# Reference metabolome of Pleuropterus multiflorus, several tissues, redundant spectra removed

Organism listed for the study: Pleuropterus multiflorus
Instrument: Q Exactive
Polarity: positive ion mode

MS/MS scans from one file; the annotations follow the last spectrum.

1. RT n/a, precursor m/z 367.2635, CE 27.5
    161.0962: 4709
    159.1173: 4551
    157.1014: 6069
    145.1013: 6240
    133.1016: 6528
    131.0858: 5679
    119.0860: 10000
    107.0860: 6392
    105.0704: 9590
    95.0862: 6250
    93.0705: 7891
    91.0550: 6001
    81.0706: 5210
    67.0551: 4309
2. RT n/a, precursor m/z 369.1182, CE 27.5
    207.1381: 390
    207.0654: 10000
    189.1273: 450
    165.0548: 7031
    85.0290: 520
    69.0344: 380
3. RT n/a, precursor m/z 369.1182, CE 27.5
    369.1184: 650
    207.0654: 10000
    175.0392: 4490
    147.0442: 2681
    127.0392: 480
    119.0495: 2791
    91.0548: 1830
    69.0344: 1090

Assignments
1 (367.2635): Ion formula C25H35O2+; adduct and structure open. Likely class: Prenol lipids.
Ranked candidates: CC(C=O)=CC=CC=C(C)C=CC=C(C)C=CC1C(C)=CC(O)CC1(C)C as [M+H]+ 19% | CC(C=O)=CC=CC=C(C)C=CC=C(C)C=CC1(O)C(C)(C)CCCC1(C)O as [M+H-H2O]+ 8% | none of these 73%
Peaks: m/z 67.0551 C5H7+ | m/z 81.0706 C6H9+ | m/z 91.0550 C7H7+ | m/z 93.0705 C7H9+ | m/z 95.0862 C7H11+ | m/z 105.0704 C8H9+ | m/z 107.0860 C8H11+ | m/z 119.0860 C9H11+ | m/z 131.0858 C10H11+ | m/z 133.1016 C10H13+ | m/z 145.1013 C11H13+ | m/z 157.1014 C12H13+ | m/z 159.1173 C12H15+ | m/z 161.0962 C11H13O+
2 (369.1182): Likely formula C17H20O9 ([M+H]+, ion C17H21O9+).
Peaks: m/z 85.0290 C4H5O2+ | m/z 165.0548 C9H9O3+ | m/z 189.1273 C13H17O+ | m/z 207.0654 C11H11O4+
3 (369.1182): Ion formula C17H21O9+; adduct and structure open.
Ranked candidates for C17H22O10 [M+H-H2O]+: COc1cc(C=CC(=O)OC2C(O)C(O)OC(CO)C2O)cc(OC)c1O 6% | Sinapoylhexoside, COc1cc(C=CC(=O)OC2OC(CO)C(O)C(O)C2O)cc(OC)c1O 5% | COc1cc(C=CC(=O)OCC2OC(O)C(O)C(O)C2O)cc(OC)c1O 4% | none of these 85%
Peaks: m/z 69.0344 C4H5O+ | m/z 91.0548 C7H7+ | m/z 119.0495 C8H7O+ | m/z 127.0392 C6H7O3+ | m/z 147.0442 C9H7O2+ | m/z 175.0392 C10H7O3+ | m/z 207.0654 C11H11O4+ | m/z 369.1184 C17H21O9+ precursor
